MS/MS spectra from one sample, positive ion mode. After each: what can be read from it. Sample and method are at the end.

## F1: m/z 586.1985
83.0494:49 [C5H7O+]; 85.0287:261 [C4H5O2+]; 99.0443:263 [C5H7O2+]; 101.0236:446 [C4H5O3+]; 111.0443:139 [C6H7O2+];
113.0236:106 [C5H5O3+]; 119.0342:129 [C4H7O4+]; 127.0393:875 [C6H7O3+]; 131.0341:59 [C5H7O4+]; 155.0342:811 [C7H7O4+];
173.0449:1000 [C7H9O5+]; 185.0450:54 [C8H9O5+]; 209.0450:102 [C10H9O5+]; 255.0504:54 [C11H11O7+]; 265.0702:41;
273.0611:238 [C11H13O8+]; 391.0883:46 [C15H19O12+ (C7H17NO5 lost)]
Result: Composition C22H36NO17+; not identified further. Estimated probability 0.99. It comes off at 325 s.

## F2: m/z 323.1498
107.0858:425 [C8H11+]; 109.0651:356 [C7H9O+]; 131.0706:1000 [C6H11O3+ (C11H12O3 lost)]; 145.1014:354 [C11H13+ (C6H10O6 lost)]; 157.1015:386 [C12H13+ (C5H10O6 lost)];
171.1169:388 [C13H15+ (C4H8O6 lost)]; 175.1122:366 [C12H15O+ (C5H8O5 lost)]; 199.1123:367 [C14H15O+ (C3H8O5 lost)]; 203.1067:498 [C13H15O2+ (C4H8O4 lost)]; 217.1226:581 [C14H17O2+ (C3H6O4 lost)];
231.1373:463; 241.1232:369 [C16H17O2+ (CH6O4 lost)]; 245.1167:527; 249.1690:506; 259.1334:694 [C16H19O3+ (CH2O2 + H2O lost)];
263.1300:385; 277.1442:491 [C16H21O4+ (CH2O2 lost)]; 287.1286:484 [C17H19O4+ (2 H2O lost)]; 291.1329:435; 305.1398:847 [C17H21O5+ (H2O lost)];
305.1758:529; 323.1522:948 [C17H23O6+ precursor]
Result: C17H23O6+; most likely C17H22O6 as [M+H]+. No structure assigned. Estimated probability 0.86. It comes off at 326 s.

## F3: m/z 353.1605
145.1016:397 [C11H13+]; 157.1013:420 [C12H13+ (C6H12O7 lost)]; 159.0809:415 [C11H11O+ (C7H14O6 lost)]; 161.0964:421 [C11H13O+ (C7H12O6 lost)]; 173.0964:459 [C12H13O+ (C6H12O6 lost)];
177.0911:408 [C11H13O2+ (C7H12O5 lost)]; 187.1124:515 [C13H15O+ (C5H10O6 lost)]; 189.0915:423 [C12H13O2+ (C6H12O5 lost)]; 201.1281:471 [C14H17O+ (C4H8O6 lost)]; 215.1068:560 [C14H15O2+ (C4H10O5 lost)];
229.1229:756 [C15H17O2+ (C3H8O5 lost)]; 243.1019:400 [C15H15O3+ (C3H10O4 lost)]; 243.1386:585 [C16H19O2+ (C2H6O5 lost)]; 247.1333:428 [C15H19O3+ (C3H6O4 lost)]; 257.1179:540 [C16H17O3+ (C2H8O4 lost)];
271.1337:701 [C17H19O3+ (CH6O4 lost)]; 275.1289:637 [C16H19O4+ (C2H6O3 lost)]; 289.1445:821 [C17H21O4+ (CH2O2 + H2O lost)]; 307.1553:485 [C17H23O5+ (CH2O2 lost)]; 317.1392:884 [C18H21O5+ (2 H2O lost)];
335.1505:997 [C18H23O6+ (H2O lost)]; 353.1599:1000 [C18H25O7+ precursor]
Result: C18H25O7+; most likely C18H24O7 as [M+H]+. No structure assigned. Estimated probability 0.94. It comes off at 329 s.

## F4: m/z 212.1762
152.1436:421 [C10H18N+ (CH4N2O lost)]; 170.1541:1000 [C10H20NO+ (CH2N2 lost)]; 212.1760:820 [C11H22N3O+ precursor]
Result: C11H22N3O+; most likely C11H21N3O as [M+H]+. No structure assigned. Estimated probability 0.82. It comes off at 335 s.

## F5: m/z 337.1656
145.1016:164 [C11H13+ (C7H12O6 lost)]; 147.0808:234 [C10H11O+ (C8H14O5 lost)]; 157.1015:140 [C12H13+ (C6H12O6 lost)]; 161.0964:125 [C11H13O+ (C7H12O5 lost)]; 171.1173:131 [C13H15+ (C5H10O6 lost)];
173.0965:132 [C12H13O+ (C6H12O5 lost)]; 187.1333:1000 [C10H19O3+ (C8H6O3 lost)]; 193.0866:258 [C11H13O3+ (C7H12O3 lost)]; 199.1123:136 [C14H15O+ (C4H10O5 lost)]; 203.1070:126 [C13H15O2+ (C5H10O4 lost)];
213.1280:139 [C15H17O+ (C3H8O5 lost)]; 231.1015:146 [C14H15O3+ (C4H10O3 lost)]; 231.1379:149 [C15H19O2+ (C3H6O4 lost)]; 259.1338:160 [C16H19O3+ (C2H6O3 lost)]; 273.1494:226 [C17H21O3+ (CH2O2 + H2O lost)];
277.1458:140; 291.1603:158 [C17H23O4+ (CH2O2 lost)]; 293.1506:125; 301.1443:210 [C18H21O4+ (2 H2O lost)]; 305.1497:124;
319.1543:719 [C18H23O5+ (H2O lost)]; 337.1684:378 [C18H25O6+ precursor]
Result: C18H25O6+; most likely C18H24O6 as [M+H]+. No structure assigned. Estimated probability 0.86. It comes off at 336 s.

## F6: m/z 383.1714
105.0700:641 [C8H9+]; 109.0651:703 [C7H9O+]; 119.0859:559 [C9H11+]; 121.0651:602 [C8H9O+]; 133.1014:594 [C10H13+];
147.0807:690 [C10H11O+]; 161.0967:612 [C11H13O+]; 175.0760:608 [C11H11O2+]; 199.1123:614 [C14H15O+ (C5H12O7 lost)]; 203.1069:582 [C13H15O2+ (C6H12O6 lost)];
217.1225:647 [C14H17O2+ (C5H10O6 lost)]; 241.1234:565 [C16H17O2+ (C3H10O6 lost)]; 245.1172:724 [C15H17O3+ (C4H10O5 lost)]; 259.1337:686 [C16H19O3+ (C3H8O5 lost)]; 273.1134:598 [C16H17O4+ (C3H10O4 lost)];
273.1490:744 [C17H21O3+ (C2H6O5 lost)]; 287.1287:860 [C17H19O4+ (C2H8O4 lost)]; 301.1444:900 [C18H21O4+ (CH6O4 lost)]; 305.1395:660 [C17H21O5+ (C2H6O3 lost)]; 319.1546:926 [C18H23O5+ (CH2O2 + H2O lost)];
347.1504:1000 [C19H23O6+ (2 H2O lost)]; 365.1615:930
Result: C19H27O8+; most likely C19H26O8 as [M+H]+. No structure assigned. Estimated probability 0.95. It comes off at 338 s.

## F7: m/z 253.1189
133.0761:30 [C8H9N2+ (C4H8O4 lost)]; 134.0841:15; 145.0762:11; 147.0555:28 [C8H7N2O+ (C4H10O3 lost)]; 161.0713:304 [C9H9N2O+ (C3H8O3 lost)];
189.0663:57 [C10H9N2O2+ (C2H8O2 lost)]; 193.0980:106 [C10H13N2O2+ (C2H4O2 lost)]; 194.1053:89 [C10H14N2O2+•]; 221.0929:161 [C11H13N2O3+ (CH4O lost)]; 253.1189:1000 [C12H17N2O4+ precursor]
Result: Composition C12H17N2O4+; not identified further. Estimated probability 1.00. It comes off at 339 s.

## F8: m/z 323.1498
119.0859:338 [C9H11+]; 131.0706:373 [C6H11O3+ (C11H12O3 lost)]; 145.1016:331 [C11H13+ (C6H10O6 lost)]; 157.1017:396 [C12H13+ (C5H10O6 lost)]; 159.1171:319 [C12H15+ (C5H8O6 lost)];
175.1122:314 [C12H15O+ (C5H8O5 lost)]; 189.0910:320 [C12H13O2+ (C5H10O4 lost)]; 199.1119:402 [C14H15O+ (C3H8O5 lost)]; 203.1068:416 [C13H15O2+ (C4H8O4 lost)]; 217.1227:597 [C14H17O2+ (C3H6O4 lost)];
227.1080:309 [C15H15O2+ (C2H8O4 lost)]; 231.1366:384; 245.1177:481 [C15H17O3+ (C2H6O3 lost)]; 259.1339:679 [C16H19O3+ (CH2O2 + H2O lost)]; 263.1292:324 [C15H19O4+ (C2H4O2 lost)];
277.1445:523 [C16H21O4+ (CH2O2 lost)]; 287.1289:484 [C17H19O4+ (2 H2O lost)]; 287.1647:376; 291.1329:488; 305.1398:910 [C17H21O5+ (H2O lost)];
305.1760:459; 323.1515:1000 [C17H23O6+ precursor]
Result: C17H23O6+; most likely C17H22O6 as [M+H]+. No structure assigned. Estimated probability 0.89. It comes off at 341 s.

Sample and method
Source given for the study: environmental samples
MS platform: Q Exactive
Material: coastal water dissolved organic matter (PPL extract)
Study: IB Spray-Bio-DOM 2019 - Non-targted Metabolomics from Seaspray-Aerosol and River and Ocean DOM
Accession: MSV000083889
